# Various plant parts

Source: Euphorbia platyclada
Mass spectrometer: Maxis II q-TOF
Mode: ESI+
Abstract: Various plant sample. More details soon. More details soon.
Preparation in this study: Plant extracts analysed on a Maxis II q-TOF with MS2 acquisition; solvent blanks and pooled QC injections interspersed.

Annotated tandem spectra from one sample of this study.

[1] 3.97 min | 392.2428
{315.194, 100.0} C20H27O3+; {219.100, 56.0} C13H15O3+; {297.183, 45.5} C20H25O2+; {316.196, 15.4}; {375.212, 13.4} C22H31O5+; {357.203, 11.4} C22H29O4+; {191.105, 7.9} C12H15O2+; {298.188, 6.3}; {220.104, 6.1}; {315.236, 5.7}; {357.277, 5.1}; {392.243, 4.8} C22H34NO5+ precursor; {357.240, 4.3}; {201.087, 4.3}
Call: C22H34NO5+; most likely C22H30O5 as [M+NH4]+. No structure assigned.

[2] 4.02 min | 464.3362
{429.296, 100.0} C27H41O4+; {447.305, 67.1} C27H43O5+; {411.285, 35.7} C27H39O3+; {401.301, 18.8} C26H41O3+; {430.300, 18.7}; {383.293, 17.5} C26H39O2+; {446.294, 17.1}; {464.332, 16.5} C27H46NO5+ precursor; {448.312, 15.7}; {428.281, 10.4}; {412.290, 7.6}; {376.194, 6.8}; {393.277, 6.8} C27H37O2+; {249.186, 5.6} C16H25O2+; {181.118, 5.6}; {163.145, 5.4}; {109.101, 5.2} C8H13+; {147.118, 4.8} C11H15+; {199.141, 4.8}; {121.103, 4.5}; {189.165, 4.5}; {402.303, 4.3}
Call: C27H46NO5+; most likely C27H42O5 as [M+NH4]+. No structure assigned.
Possible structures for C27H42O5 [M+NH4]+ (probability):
  CC(CCC(=O)O)C1CCC2(C)C3C(=O)CC4C(C)(C)C(O)CCC4(C)C3C(=O)CC12C, p=11%
  something else, p=89%

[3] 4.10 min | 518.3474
{483.310, 100.0} C30H43O5+; {501.316, 90.5} C30H45O6+; {518.344, 56.2} C30H48NO6+ precursor; {465.297, 43.9} C30H41O4+; {484.309, 14.0} C29H42NO5+; {500.310, 13.2}; {502.314, 12.8} C29H44NO6+; {466.302, 9.3}; {441.362, 8.8}; {441.293, 8.5}; {447.289, 8.0} C30H39O3+; {440.357, 8.0}; {455.314, 8.0} C29H43O4+; {437.309, 7.7} C29H41O3+; {177.162, 7.5}; {187.146, 6.9} C14H19+; {219.135, 6.9}; {95.084, 6.5} C7H11+; {499.291, 6.3}; {485.326, 6.1}; {175.146, 5.9}; {467.312, 5.7}; {482.301, 5.7}; {165.091, 5.6} C10H13O2+; {423.282, 5.5}; {233.154, 5.3} C15H21O2+; {219.177, 5.0}; {195.140, 4.7} C12H19O2+
Call: C30H48NO6+; most likely C30H44O6 as [M+NH4]+. No structure assigned.

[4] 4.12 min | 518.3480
{501.315, 100.0} C30H45O6+; {483.307, 99.4} C30H43O5+; {518.342, 57.1} C30H48NO6+ precursor; {465.297, 50.4} C30H41O4+; {441.368, 18.3}; {502.316, 17.4} C29H44NO6+; {484.316, 16.6}; {437.301, 11.1} C29H41O3+; {121.100, 10.0}; {500.298, 9.2}; {455.311, 9.1} C29H43O4+; {217.156, 8.8} C15H21O+; {219.139, 8.6} C14H19O2+; {441.293, 8.6}; {447.285, 8.6} C30H39O3+; {500.337, 8.5} C30H46NO5+; {109.101, 8.0} C8H13+; {217.196, 7.4}; {177.168, 7.1}; {233.152, 7.0} C15H21O2+; {187.149, 6.7} C14H19+; {123.117, 6.5} C9H15+; {205.118, 5.8}; {107.085, 5.6} C8H11+; {466.313, 5.6} C26H44NO6+; {500.399, 5.6}; {133.101, 5.5}; {237.184, 5.5} C15H25O2+
Call: Ion formula C30H48NO6+; adduct and structure open.

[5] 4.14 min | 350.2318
{333.205, 100.0} C20H29O4+; {297.183, 27.1} C20H25O2+; {315.194, 19.0} C20H27O3+; {334.208, 15.8}; {177.053, 11.3} C10H9O3+; {287.199, 11.2} C19H27O2+; {269.189, 4.2} C19H25O+
Call: Ion formula C20H32NO4+; adduct and structure open.

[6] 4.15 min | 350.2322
{333.205, 100.0} C20H29O4+; {297.184, 25.4} C20H25O2+; {315.195, 17.9} C20H27O3+; {334.208, 15.0}; {287.198, 11.8} C19H27O2+; {177.054, 11.7} C10H9O3+
Call: Ion formula C20H32NO4+; adduct and structure open.

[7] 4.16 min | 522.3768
{487.338, 100.0} C30H47O5+; {471.345, 87.9}; {469.327, 45.0} C30H45O4+; {505.349, 39.5} C30H49O6+; {522.371, 25.9}; {453.335, 23.3}; {345.239, 22.1} C22H33O3+; {488.342, 18.6}; {205.123, 15.5} C13H17O2+; {451.315, 14.8} C30H43O3+; {472.349, 14.6}; {470.331, 12.6}; {397.273, 9.6}; {506.354, 8.5}; {191.104, 8.3} C12H15O2+; {143.106, 8.2} C8H15O2+; {191.142, 8.2} C13H19O+; {165.091, 7.3} C10H13O2+; {125.097, 6.9} C8H13O+; {459.316, 6.7}; {486.339, 6.7}; {371.255, 6.5}; {179.110, 6.1}; {165.128, 5.8} C11H17O+; {161.131, 5.8}; {163.109, 5.6}; {504.341, 5.5}; {411.294, 5.4}
Call: C30H52NO6+; most likely C30H48O6 as [M+NH4]+. No structure assigned.

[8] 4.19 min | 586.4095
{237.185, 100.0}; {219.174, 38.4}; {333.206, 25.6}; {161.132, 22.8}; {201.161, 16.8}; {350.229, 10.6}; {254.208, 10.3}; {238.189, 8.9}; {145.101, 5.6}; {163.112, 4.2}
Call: Unknown.

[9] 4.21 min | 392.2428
{315.194, 100.0} C20H27O3+; {297.183, 58.8} C20H25O2+; {219.100, 55.6} C13H15O3+; {375.215, 19.4} C22H31O5+; {316.196, 15.7}; {298.187, 9.5}; {357.203, 8.6} C22H29O4+; {220.104, 5.7}; {201.092, 5.3} C13H13O2+
Call: C22H34NO5+; most likely C22H30O5 as [M+NH4]+. No structure assigned.

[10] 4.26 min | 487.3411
{487.339, 100.0} C30H47O5+ precursor; {469.330, 62.9} C30H45O4+; {471.309, 32.0} C29H43O5+; {451.320, 26.0} C30H43O3+; {453.301, 25.9} C29H41O4+; {470.328, 15.4}; {452.323, 10.6}; {468.321, 7.1}; {435.325, 6.7}; {435.284, 6.4} C29H39O3+; {109.099, 6.0}; {133.099, 5.7}; {427.311, 5.2}; {452.288, 5.0}; {411.281, 4.5}; {441.321, 4.3}; {215.137, 4.3}; {163.112, 4.3} C11H15O+; {397.275, 4.3} C26H37O3+; {393.276, 4.1} C27H37O2+; {219.134, 4.1}; {165.126, 4.0} C11H17O+; {107.083, 4.0}; {433.310, 4.0} C30H41O2+; {163.149, 3.9} C12H19+; {187.148, 3.8} C14H19+; {181.121, 3.7} C11H17O2+; {135.115, 3.7} C10H15+
Call: Ion formula C30H47O5+; adduct and structure open.

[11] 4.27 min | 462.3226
{445.293, 100.0} C27H41O5+; {427.283, 79.1} C27H39O4+; {462.318, 27.4} C27H44NO5+ precursor; {409.277, 22.5} C27H37O3+; {428.284, 21.8} C26H38NO4+; {446.295, 15.2}; {443.304, 9.6}; {399.288, 8.3} C26H39O3+; {444.308, 7.5} C27H42NO4+; {149.134, 5.9}; {446.336, 5.2}; {187.148, 4.9} C14H19+; {243.175, 4.9} C17H23O+; {426.299, 4.7} C27H40NO3+; {391.280, 4.3} C24H39O4+; {123.116, 4.1} C9H15+; {159.112, 4.0}
Call: Ion formula C27H44NO5+; adduct and structure open.

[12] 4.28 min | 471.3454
{471.344, 100.0} C30H47O4+ precursor; {453.335, 55.9} C30H45O3+; {435.326, 18.7} C30H43O2+; {454.343, 12.3}; {454.312, 10.1}; {181.121, 8.5} C11H17O2+; {165.126, 7.8} C11H17O+; {455.312, 7.6} C29H43O4+; {159.118, 6.2} C12H15+; {109.101, 6.0} C8H13+; {437.301, 5.8} C29H41O3+; {455.275, 4.7}; {147.115, 4.1} C11H15+; {395.291, 3.8} C27H39O2+; {145.101, 3.6} C11H13+; {436.324, 3.5}; {425.300, 3.4} C28H41O3+; {121.101, 3.4}; {221.152, 3.4} C14H21O2+; {119.083, 3.4}; {417.304, 3.2} C26H41O4+; {393.281, 3.2} C27H37O2+; {397.300, 3.2}; {399.289, 3.1} C26H39O3+; {411.280, 3.1}; {163.144, 3.0}; {243.175, 3.0} C17H23O+; {453.394, 3.0}
Call: Ion formula C30H47O4+; adduct and structure open.

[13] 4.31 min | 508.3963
{473.356, 100.0} C30H49O4+; {455.347, 58.8} C30H47O3+; {491.364, 36.2}; {474.366, 22.4}; {437.339, 20.0} C30H45O2+; {508.391, 16.3}; {397.304, 15.9}; {472.344, 14.6}; {490.361, 11.9}; {439.356, 9.9}; {456.352, 9.8}; {207.171, 8.9}; {177.163, 8.4}; {454.333, 8.3}; {492.367, 8.1}; {189.161, 7.2}; {191.102, 7.1}; {415.321, 6.8} C27H43O3+; {109.101, 6.3} C8H13+; {223.169, 5.9} C14H23O2+; {379.288, 5.8} C23H39O4+; {149.132, 5.6}; {233.188, 5.3} C16H25O+; {151.075, 5.2} C9H11O2+; {419.326, 4.9} C30H43O+; {205.160, 4.9} C14H21O+; {490.324, 4.8}; {159.116, 4.5} C12H15+
Call: C30H54NO5+; most likely C30H50O5 as [M+NH4]+. No structure assigned.

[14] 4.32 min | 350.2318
{135.116, 100.0} C10H15+; {333.205, 61.0} C20H29O4+; {107.084, 47.8} C8H11+; {315.194, 44.5} C20H27O3+; {333.241, 33.8}; {315.218, 31.2}; {299.198, 28.8}; {93.070, 25.7} C7H9+; {297.183, 24.5} C20H25O2+; {287.198, 23.1} C19H27O2+; {273.216, 16.1}; {334.207, 15.6}; {239.143, 15.4} C17H19O+; {119.084, 14.7} C9H11+; {147.121, 14.5}; {133.100, 14.4}; {136.122, 12.7}; {153.092, 12.0} C9H13O2+; {163.079, 11.2}; {91.054, 11.0} C7H7+; {135.080, 10.7} C9H11O+; {105.071, 10.3} C8H9+; {273.160, 10.2}; {161.130, 9.8}; {316.199, 9.6}; {95.084, 9.3} C7H11+; {149.099, 9.1}; {300.206, 8.4}
Call: Ion formula C20H32NO4+; adduct and structure open.

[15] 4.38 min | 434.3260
{417.297, 100.0} C26H41O4+; {399.285, 79.8} C26H39O3+; {434.332, 26.0}; {381.275, 18.8} C26H37O2+; {418.298, 18.5}; {397.309, 15.7}; {400.294, 14.3}; {191.144, 12.5} C13H19O+; {315.201, 10.4}; {297.180, 9.7}; {375.214, 8.9}; {416.287, 8.6}; {398.271, 8.0}; {159.120, 7.9}; {416.328, 7.9}; {381.316, 7.4}; {161.130, 7.3}; {398.311, 7.0}; {415.326, 6.9}; {415.298, 6.4}; {191.176, 6.3}; {341.244, 6.2} C23H33O2+; {207.173, 6.0} C14H23O+; {357.275, 5.4} C24H37O2+; {147.120, 5.3}; {207.137, 5.2} C13H19O2+; {123.116, 5.2} C9H15+; {203.177, 4.8}
Call: C26H44NO4+; most likely C26H40O4 as [M+NH4]+. No structure assigned.
Possible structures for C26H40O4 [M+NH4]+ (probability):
  CC=C1C(=O)C2C(CCC3(C)C(C(C)CCC(=O)O)CCC23)C2(C)CCC(O)CC12, p=11%
  CC1(C)C(=O)CCC2(C)C1CCC1(C)C2CCC2C(C(=O)CCC(=O)O)CCC21C (in silico), p=3%
  something else, p=86%

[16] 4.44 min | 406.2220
{329.174, 100.0} C20H25O4+; {406.222, 25.5} C22H32NO6+ precursor; {311.162, 21.6} C20H23O3+; {330.177, 14.0}; {389.267, 10.1}; {283.167, 9.2} C19H23O2+; {328.191, 8.5} C20H26NO3+; {346.202, 7.2} C20H28NO4+; {149.129, 7.1}; {371.257, 6.8}; {301.182, 6.0} C19H25O3+; {233.080, 5.4} C13H13O4+; {389.229, 4.1}
Call: Ion formula C22H32NO6+; adduct and structure open.

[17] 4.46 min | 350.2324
{135.117, 100.0} C10H15+; {299.200, 41.8}; {333.204, 37.6} C20H29O4+; {107.085, 29.9} C8H11+; {315.194, 22.2} C20H27O3+; {333.244, 14.7}; {133.100, 11.7}; {287.198, 10.1} C19H27O2+; {271.204, 9.8} C19H27O+; {119.083, 9.4}; {315.231, 9.0}; {239.141, 7.7} C17H19O+; {298.193, 7.7}; {241.160, 7.1} C17H21O+; {93.067, 7.0}; {171.120, 6.9}; {215.152, 6.8}; {281.186, 6.6}; {109.101, 6.4} C8H13+; {181.085, 6.4} C10H13O3+; {163.072, 6.4}; {173.093, 6.3}; {227.137, 6.2}; {136.122, 6.1}; {257.151, 6.1} C17H21O2+; {137.096, 5.9} C9H13O+; {163.113, 5.8} C11H15O+; {165.092, 5.8} C10H13O2+
Call: C20H32NO4+; most likely C20H28O4 as [M+NH4]+. No structure assigned.

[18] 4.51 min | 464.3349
{429.298, 100.0} C27H41O4+; {447.307, 99.7} C27H43O5+; {411.288, 61.4} C27H39O3+; {430.301, 30.0}; {464.338, 21.2} C27H46NO5+ precursor; {448.309, 16.7}; {446.295, 16.3}; {401.301, 15.2} C26H41O3+; {428.287, 14.1}; {185.117, 13.1} C10H17O3+; {412.291, 11.3}; {393.276, 11.1} C27H37O2+; {181.120, 9.6} C11H17O2+; {167.105, 8.9} C10H15O2+; {393.303, 7.6}; {247.169, 7.5} C16H23O2+; {109.102, 7.1} C8H13+; {149.133, 6.3}; {383.293, 6.3} C26H39O2+; {125.093, 6.2}; {235.164, 6.0}; {95.086, 6.0} C7H11+; {221.156, 5.9} C14H21O2+; {175.107, 5.8}; {159.116, 5.3} C12H15+; {249.189, 5.3}; {207.140, 5.2} C13H19O2+; {121.097, 5.2}
Call: C27H46NO5+; most likely C27H42O5 as [M+NH4]+. No structure assigned.
Possible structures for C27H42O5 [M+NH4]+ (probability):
  CC(CCC(=O)O)C1CCC2(C)C3C(=O)CC4C(C)(C)C(O)CCC4(C)C3C(=O)CC12C, p=11%
  something else, p=89%

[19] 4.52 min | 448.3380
{413.303, 100.0} C27H41O3+; {431.313, 85.1} C27H43O4+; {311.162, 65.6}; {395.291, 31.4} C27H39O2+; {430.304, 20.4}; {414.309, 19.4}; {448.333, 16.3}; {432.314, 14.1}; {312.164, 12.5}; {412.291, 10.6}; {429.296, 10.0}; {329.172, 9.3}; {371.181, 9.2}; {149.130, 9.0}; {163.111, 8.9} C11H15O+; {121.103, 8.8}; {147.116, 8.5} C11H15+; {207.142, 8.2}; {185.118, 7.3} C10H17O3+; {411.292, 6.9}; {205.159, 6.7} C14H21O+; {355.265, 6.5} C24H35O2+; {293.155, 6.3}; {161.131, 6.1}; {173.130, 5.9}; {249.183, 5.8} C16H25O2+; {377.282, 5.3} C27H37O+; {396.296, 5.3}
Call: C27H46NO4+; most likely C27H42O4 as [M+NH4]+. No structure assigned.

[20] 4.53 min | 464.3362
{429.297, 100.0} C27H41O4+; {447.310, 86.7} C27H43O5+; {411.285, 62.8} C27H39O3+; {464.335, 22.7} C27H46NO5+ precursor; {448.312, 19.8}; {412.290, 17.8}; {430.297, 15.9} C26H40NO4+; {428.285, 13.0}; {393.274, 13.0} C27H37O2+; {185.116, 12.6} C10H17O3+; {401.306, 11.4} C26H41O3+; {207.133, 11.3}; {446.302, 9.3}; {167.106, 9.1} C10H15O2+; {383.294, 8.8} C26H39O2+; {411.242, 8.6}; {149.132, 7.1}; {107.087, 6.1} C8H11+; {199.146, 5.9} C15H19+; {163.108, 5.8}; {135.117, 5.8} C10H15+; {446.344, 5.7}; {177.165, 5.6}; {187.143, 5.4}; {413.299, 5.4}; {193.129, 5.3}; {179.101, 5.2}; {181.122, 5.0} C11H17O2+
Call: C27H46NO5+; most likely C27H42O5 as [M+NH4]+. No structure assigned.
Possible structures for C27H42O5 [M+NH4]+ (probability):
  CC(CCC(=O)O)C1CCC2(C)C3C(=O)CC4C(C)(C)C(O)CCC4(C)C3C(=O)CC12C, p=11%
  something else, p=89%
